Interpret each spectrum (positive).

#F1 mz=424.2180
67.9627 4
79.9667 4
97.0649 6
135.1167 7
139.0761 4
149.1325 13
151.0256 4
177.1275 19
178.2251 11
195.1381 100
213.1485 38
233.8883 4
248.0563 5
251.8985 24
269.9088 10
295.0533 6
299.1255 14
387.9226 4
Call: Fragments: 213.1485 C12H21O3+, 195.1381 C12H19O2+. Likely formula C18H30O10 ([M+NH4]+, ion C18H34NO10+). Estimated probability 0.95. Collision energy 20.

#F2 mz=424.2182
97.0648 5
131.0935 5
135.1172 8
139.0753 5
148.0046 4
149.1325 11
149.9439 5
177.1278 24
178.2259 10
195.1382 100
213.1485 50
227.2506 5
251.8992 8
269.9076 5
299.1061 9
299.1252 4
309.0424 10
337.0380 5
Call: Fragments: 213.1485 C12H21O3+, 195.1382 C12H19O2+, 177.1278 C12H17O+. Likely formula C18H30O10 ([M+NH4]+, ion C18H34NO10+). Estimated probability 0.96. Collision energy 20.

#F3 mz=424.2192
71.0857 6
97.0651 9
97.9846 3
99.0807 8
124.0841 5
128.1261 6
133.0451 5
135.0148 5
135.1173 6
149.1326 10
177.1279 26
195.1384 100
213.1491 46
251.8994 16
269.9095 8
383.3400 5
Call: Likely formula C18H30O10 ([M+NH4]+, ion C18H34NO10+). Estimated probability 0.96. Collision energy 20.

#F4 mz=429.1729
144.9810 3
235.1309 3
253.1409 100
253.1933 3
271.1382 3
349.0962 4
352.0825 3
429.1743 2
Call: Likely formula C18H30O10 ([M+Na]+, ion C18H30NaO10+). Estimated probability 0.94. Collision energy 40.

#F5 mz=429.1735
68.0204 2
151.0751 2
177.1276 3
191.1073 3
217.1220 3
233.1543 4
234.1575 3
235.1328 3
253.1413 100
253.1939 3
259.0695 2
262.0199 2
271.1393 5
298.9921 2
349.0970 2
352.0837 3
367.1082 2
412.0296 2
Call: Likely formula C18H30O10 ([M+Na]+, ion C18H30NaO10+). Estimated probability 0.93. Collision energy 40.

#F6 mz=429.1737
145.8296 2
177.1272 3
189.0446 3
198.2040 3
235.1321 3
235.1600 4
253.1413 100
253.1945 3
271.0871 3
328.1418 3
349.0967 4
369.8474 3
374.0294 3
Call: Likely formula C18H30O10 ([M+Na]+, ion C18H30NaO10+). Another ion of the same compound would help confirm this. Estimated probability 0.91. Collision energy 40.

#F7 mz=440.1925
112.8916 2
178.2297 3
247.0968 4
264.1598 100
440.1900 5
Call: Ion formula C21H30NO9+; adduct and structure open. Another ion of the same compound would help confirm this. Estimated probability 0.91. Collision energy 15.

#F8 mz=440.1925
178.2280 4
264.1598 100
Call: Ion formula C21H30NO9+; adduct and structure open. Another ion of the same compound would help confirm this. Estimated probability 0.91. Collision energy 20.

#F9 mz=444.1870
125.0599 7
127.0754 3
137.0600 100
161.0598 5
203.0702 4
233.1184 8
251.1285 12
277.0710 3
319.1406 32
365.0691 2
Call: Fragment formulas: 251.1285 C14H19O4+, 233.1184 C14H17O3+, 137.0600 C8H9O2+. Likely formula C20H26O10 ([M+NH4]+, ion C20H30NO10+). Likely class: Organooxygen compounds. Estimated probability 0.99. Collision energy 25.

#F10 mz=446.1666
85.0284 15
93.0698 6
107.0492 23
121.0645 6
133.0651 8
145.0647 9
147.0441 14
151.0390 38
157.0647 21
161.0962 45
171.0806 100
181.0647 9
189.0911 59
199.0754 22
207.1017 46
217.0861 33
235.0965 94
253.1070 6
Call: Likely formula C19H24O11 ([M+NH4]+, ion C19H28NO11+). Likely class: Organooxygen compounds. Estimated probability 0.98. Collision energy 50.

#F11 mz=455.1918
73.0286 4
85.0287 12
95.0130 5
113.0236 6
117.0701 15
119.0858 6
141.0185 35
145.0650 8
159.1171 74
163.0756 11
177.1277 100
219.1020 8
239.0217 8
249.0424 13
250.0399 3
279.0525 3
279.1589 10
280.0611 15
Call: Fragment formulas: 177.1277 C12H17O+, 159.1171 C12H15+. Ion formula C22H31O10+; adduct and structure open. Likely class: Organooxygen compounds. Estimated probability 0.99. Collision energy 40.

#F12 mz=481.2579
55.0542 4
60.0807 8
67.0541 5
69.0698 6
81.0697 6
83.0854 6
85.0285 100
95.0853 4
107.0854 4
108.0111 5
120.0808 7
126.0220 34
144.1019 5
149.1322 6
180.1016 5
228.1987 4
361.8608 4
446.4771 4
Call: Assigned ions: 126.0220 C2H8NO3S+, 85.0285 C4H5O2+, 60.0807 C3H10N+. Likely formula C21H40N2O8S ([M+H]+, ion C21H41N2O8S+). Likely class: Fatty Acyls. Estimated probability 0.90. Collision energy 60.
Ranked candidates for C21H40N2O8S [M+H]+: C[N+](C)(C)CC(CC(=O)[O-])OC(=O)CCCCCCCCCCC(=O)NCCS(=O)(=O)O (in silico), p=22%; other, p=78%

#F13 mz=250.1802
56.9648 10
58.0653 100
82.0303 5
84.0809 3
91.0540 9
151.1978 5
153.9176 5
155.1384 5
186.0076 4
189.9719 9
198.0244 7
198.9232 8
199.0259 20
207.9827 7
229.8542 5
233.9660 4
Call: Likely formula C15H23NO2 ([M+H]+, ion C15H24NO2+). Estimated probability 0.91. Collision energy 40.
Ranked candidates for C15H23NO2 [M+H]+: N,O-Desmethyltramadol, CN(C)CC1CCCCC1(O)c1cccc(O)c1, p=43%; COc1cccc(C2(O)CCCC2CN(C)C)c1, p=3%; other, p=54%

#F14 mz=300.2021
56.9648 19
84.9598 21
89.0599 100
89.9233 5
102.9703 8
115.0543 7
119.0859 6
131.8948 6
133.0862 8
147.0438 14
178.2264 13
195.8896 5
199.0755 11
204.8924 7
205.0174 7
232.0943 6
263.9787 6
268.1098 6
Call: [M+NH4]+ of C12H26O7: Hexaethylene glycol, OCCOCCOCCOCCOCCOCCO, or an isomer much like it. Likely class: Organooxygen compounds. Estimated probability 0.91. Collision energy 50.
Ranked candidates for C12H26O7 [M+NH4]+: Hexaethylene glycol, OCCOCCOCCOCCOCCOCCO, p=44%; other, p=56%

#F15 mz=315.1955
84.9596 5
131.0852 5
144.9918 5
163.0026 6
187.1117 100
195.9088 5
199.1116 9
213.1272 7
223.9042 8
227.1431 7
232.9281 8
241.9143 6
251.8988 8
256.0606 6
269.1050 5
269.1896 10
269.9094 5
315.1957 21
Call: Likely formula C20H26O3 ([M+H]+, ion C20H27O3+). Likely class: Prenol lipids. Estimated probability 0.93. Collision energy 30.
Ranked candidates for C20H26O3 [M+H]+: CC(C)c1ccc2c(c1)C(=O)CC1C(C)(C(=O)O)CCCC21C, p=34%; CC(C)c1ccc2c(c1)C(=O)CC1C(C)(OC=O)CCCC21C, p=4%; other, p=62%

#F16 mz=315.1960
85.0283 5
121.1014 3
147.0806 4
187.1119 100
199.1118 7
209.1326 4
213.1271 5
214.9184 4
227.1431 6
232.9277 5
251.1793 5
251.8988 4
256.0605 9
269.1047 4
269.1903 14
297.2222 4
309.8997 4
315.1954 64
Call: C20H26O3, [M+H]+: 1,4a-dimethyl-9-oxo-7-propan-2-yl-3,4,10,10a-tetrahydro-2H-phenanthrene-1-carboxylic acid or an isomer (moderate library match). CC(C)c1ccc2c(c1)C(=O)CC1C(C)(C(=O)O)CCCC21C. Class: Prenol lipids. Collision energy 25.

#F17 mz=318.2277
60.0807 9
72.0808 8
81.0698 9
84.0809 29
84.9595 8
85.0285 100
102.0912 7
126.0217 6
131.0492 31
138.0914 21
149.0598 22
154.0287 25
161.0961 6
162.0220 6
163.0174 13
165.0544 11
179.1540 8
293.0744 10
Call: Fragments are those of a acylcarnitine. Mass fits CAR 9:0;O, C16H31NO5, as [M+H]+. Collision energy 40.

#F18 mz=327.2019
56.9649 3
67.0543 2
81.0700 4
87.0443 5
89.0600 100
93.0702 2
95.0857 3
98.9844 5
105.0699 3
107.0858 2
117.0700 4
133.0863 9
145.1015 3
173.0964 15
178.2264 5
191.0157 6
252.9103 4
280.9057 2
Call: C14H30O8, seen as [M+H]+; assigned to heptaethylene glycol, OCCOCCOCCOCCOCCOCCOCCO. Likely class: Organooxygen compounds. Estimated probability 0.92. Collision energy 40.
Ranked candidates for C14H30O8 [M+H]+: heptaethylene glycol, OCCOCCOCCOCCOCCOCCOCCO, p=92%; other, p=8%

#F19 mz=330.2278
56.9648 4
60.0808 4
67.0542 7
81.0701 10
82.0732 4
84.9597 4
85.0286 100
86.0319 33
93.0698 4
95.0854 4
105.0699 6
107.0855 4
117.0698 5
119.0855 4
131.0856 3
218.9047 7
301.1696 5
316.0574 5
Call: Fragments are those of a acylcarnitine. Mass fits CAR 10:1;O, C17H31NO5, as [M+H]+. Collision energy 50.

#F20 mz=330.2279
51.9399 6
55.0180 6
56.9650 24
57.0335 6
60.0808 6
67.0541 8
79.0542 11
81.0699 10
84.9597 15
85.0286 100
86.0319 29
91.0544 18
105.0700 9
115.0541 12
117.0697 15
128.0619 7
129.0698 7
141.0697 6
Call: [M+H]+ of CAR 10:1;O, C17H31NO5 (rule-based lipid annotation). Collision energy 80.

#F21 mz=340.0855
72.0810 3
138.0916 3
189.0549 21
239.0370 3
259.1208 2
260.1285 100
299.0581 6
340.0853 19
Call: Fragment formulas: 299.0581 C13H15O6S+, 260.1285 C15H18NO3+, 189.0549 C11H9O3+. C15H18NO6S+ fits the precursor and fragments; [M+H]+ of C15H17NO6S. Structure not assigned. Collision energy 25.

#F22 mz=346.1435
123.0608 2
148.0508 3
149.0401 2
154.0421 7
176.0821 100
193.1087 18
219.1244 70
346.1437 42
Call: Peaks explained: 219.1244 C11H15N4O+, 193.1087 C9H13N4O+, 176.0821 C9H10N3O+. Likely formula C17H20ClN5O ([M+H]+, ion C17H21ClN5O+). Likely class: Triazines. Estimated probability 0.98. Collision energy 25.
Ranked candidates for C17H20ClN5O [M+H]+: O=c1n(CCCNCCNc2cccc(Cl)c2)nc2ccccn12, p=49%; O=c1n(CCCNCCNc2ccc(Cl)cc2)nc2ccccn12 (in silico), p=3%; other, p=48%

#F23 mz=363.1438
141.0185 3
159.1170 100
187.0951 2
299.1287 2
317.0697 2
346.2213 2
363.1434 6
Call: Ion formula C19H23O7+; adduct and structure open. Estimated probability 0.99. Collision energy 20.

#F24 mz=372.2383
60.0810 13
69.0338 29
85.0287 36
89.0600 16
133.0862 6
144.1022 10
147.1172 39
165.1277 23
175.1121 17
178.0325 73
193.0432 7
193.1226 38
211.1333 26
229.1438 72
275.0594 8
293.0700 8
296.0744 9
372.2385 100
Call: [M+H]+ of CAR 12:2;O2, C19H33NO6 (rule-based lipid annotation). Only the carbons, unsaturation and extra oxygens of the chain are known. Collision energy 30.

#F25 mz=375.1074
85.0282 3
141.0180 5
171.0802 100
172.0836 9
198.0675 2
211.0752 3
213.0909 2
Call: Best ion formula, uncertain: C19H19O8+. Estimated probability 0.79. Collision energy 30.

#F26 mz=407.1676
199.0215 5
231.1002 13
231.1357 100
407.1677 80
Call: Likely formula C19H28O8 ([M+Na]+, ion C19H28NaO8+). Estimated probability 0.95. Collision energy 20.

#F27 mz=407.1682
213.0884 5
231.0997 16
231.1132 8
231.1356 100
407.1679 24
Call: Likely formula C19H28O8 ([M+Na]+, ion C19H28NaO8+). Estimated probability 0.94. Collision energy 25.

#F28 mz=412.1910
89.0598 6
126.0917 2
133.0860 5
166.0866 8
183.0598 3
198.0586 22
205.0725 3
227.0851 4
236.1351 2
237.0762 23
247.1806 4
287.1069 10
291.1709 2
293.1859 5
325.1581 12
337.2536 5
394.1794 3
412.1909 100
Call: Fragment formulas: 325.1581 C16H25N2O3S+, 237.0762 C12H13O5+, 198.0586 C9H12NO2S+. Ion formula C19H30N3O5S+; adduct and structure open. Estimated probability 0.95. Collision energy 20.

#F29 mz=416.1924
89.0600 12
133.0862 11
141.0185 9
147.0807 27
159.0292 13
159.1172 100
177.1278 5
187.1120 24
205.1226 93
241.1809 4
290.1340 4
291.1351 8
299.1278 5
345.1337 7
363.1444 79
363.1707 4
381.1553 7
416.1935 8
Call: Likely formula C19H26O9 ([M+NH4]+, ion C19H30NO9+). Estimated probability 0.94. Collision energy 15.

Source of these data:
Organism listed for the study: Homo sapiens
Dataset: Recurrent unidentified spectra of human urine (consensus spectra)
